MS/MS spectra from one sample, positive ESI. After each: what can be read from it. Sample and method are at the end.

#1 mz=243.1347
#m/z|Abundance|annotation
69.0703|14|C5H9+
75.8823|5|
79.9933|5|
83.0606|8|C4H7N2+
84.0446|25|C4H6NO+
88.9092|5|
101.0711|6|C4H9N2O+
114.0912|13|C6H12NO+
129.0658|11|C5H9N2O2+
130.0501|100|C5H8NO3+
147.0768|15|C5H11N2O3+ (C6H8O lost)
222.1215|5|
-> C11H19N2O4+; most likely C11H18N2O4 as [M+H]+. No structure assigned. Likely class: Carboxylic acids and derivatives. Estimated probability 0.73. Elutes at 106 s.

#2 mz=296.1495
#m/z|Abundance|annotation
70.9418|2|
86.0601|4|C4H8NO+
100.0758|46|C5H10NO+
127.1151|2|
128.1071|26|C7H14NO+
135.0802|3|C9H11O+
160.0596|2|
161.0638|3|
163.0758|6|C10H11O2+
296.1499|100|C15H22NO5+ precursor
-> C15H22NO5+; most likely C15H21NO5 as [M+H]+. No structure assigned. Likely class: Benzene and substituted derivatives. Estimated probability 0.99. Elutes at 57 s.
Chance of each structure for C15H21NO5 [M+H]+: O=C(O)COc1ccc(OCCCN2CCOCC2)cc1 (in silico) (0.20) | none of these (0.80)

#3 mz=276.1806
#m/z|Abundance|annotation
52.9525|6|
60.0812|16|C3H10N+
65.9270|8|
85.0285|100|C4H5O2+
103.0390|8|C4H7O3+
115.0756|9|C6H11O2+
145.0491|12|C6H9O4+
217.1055|8|
276.1803|56|C13H26NO5+ precursor
-> [M+H]+ of CAR 6:0;O, C13H25NO5 (rule-based lipid annotation). Elutes at 41 s.

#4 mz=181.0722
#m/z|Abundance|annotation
103.1176|1|
111.1140|1|
124.0506|21|C5H6N3O+ (C2H3NO lost)
136.8854|1|
142.0611|12|C5H8N3O2+ (C2HN lost)
181.0721|100|C7H9N4O2+ precursor
-> C7H9N4O2+; most likely C7H8N4O2 as [M+H]+. No structure assigned. Estimated probability 0.98. Elutes at 42 s.
Chance of each structure for C7H8N4O2 [M+H]+: Theophylline, Cn1c(=O)c2[nH]cnc2n(C)c1=O (0.38) | Paraxanthine, Cn1c(O)nc2ncn(C)c2c1=O (0.20) | Cn1c2ncnc-2c(O)n(C)c1=O (0.09) | none of these (0.33)

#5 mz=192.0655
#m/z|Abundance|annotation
94.0653|30|C6H8N+ (C4H2O3 lost)
99.0079|15|C4H3O3+ (C6H7N lost)
104.0496|13|C7H6N+ (C3H4O3 lost)
132.0446|14|C8H6NO+ (C2H4O2 lost)
146.0275|5|
146.0602|100|C9H8NO+ (CH2O2 lost)
150.0552|27|C8H8NO2+ (C2H2O lost)
164.0710|5|C9H10NO2+ (CO lost)
174.0553|35|C10H8NO2+ (H2O lost)
192.0652|11|C10H10NO3+ precursor
-> The ion is C10H10NO3+. Estimated probability 1.00. Elutes at 29 s.

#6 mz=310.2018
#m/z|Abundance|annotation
88.0756|2|C4H10NO+
100.0758|35|C5H10NO+
107.0492|2|C7H7O+
128.1071|26|C7H14NO+
135.0804|3|C9H11O+
163.0750|7|C10H11O2+
310.2016|100|C17H28NO4+ precursor
-> The ion is C17H28NO4+. Likely class: Phenol ethers. Estimated probability 0.97. Elutes at 114 s.

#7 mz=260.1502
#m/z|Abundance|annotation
61.9459|5|
69.0704|8|C5H9+
84.9141|5|
88.0388|8|C3H6NO2+
126.1271|6|C8H16N+
135.0309|7|
138.8758|6|
146.0451|23|C5H8NO4+
156.1020|77|C8H14NO2+
168.1381|9|C10H18NO+ (C2H4O4 lost)
172.1318|6|
202.1075|100|C9H16NO4+ (C3H6O lost)
214.1437|29|C11H20NO3+ (CH2O2 lost)
260.1483|8|C12H22NO5+ precursor
-> Level 3: related to the [M+H]+ ion of a known compound, CC(=O)OCC(NC(CC(C)C)C(=O)O)C(=O)O, with +CH2 -O (-1.9793 Da). (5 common, 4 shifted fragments) That gives C12H21NO5 ([M+H]+). Treat the relationship as a lead only. Elutes at 36 s.

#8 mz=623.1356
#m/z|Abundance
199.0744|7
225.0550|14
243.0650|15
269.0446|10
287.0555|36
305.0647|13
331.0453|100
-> No annotation. Elutes at 37 s.

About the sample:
Organism: Homo sapiens
Mass spectrometer: Q Exactive
Study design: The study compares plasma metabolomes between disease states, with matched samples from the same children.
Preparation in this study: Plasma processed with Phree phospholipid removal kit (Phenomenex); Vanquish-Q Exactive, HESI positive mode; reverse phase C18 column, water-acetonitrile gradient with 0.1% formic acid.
Sample: extract: methanol-water 4:1; material: blood plasma; method: C18 reverse phase, positive mode, Q Exactive; clinical group: Kawasaki disease, acute illness
Title: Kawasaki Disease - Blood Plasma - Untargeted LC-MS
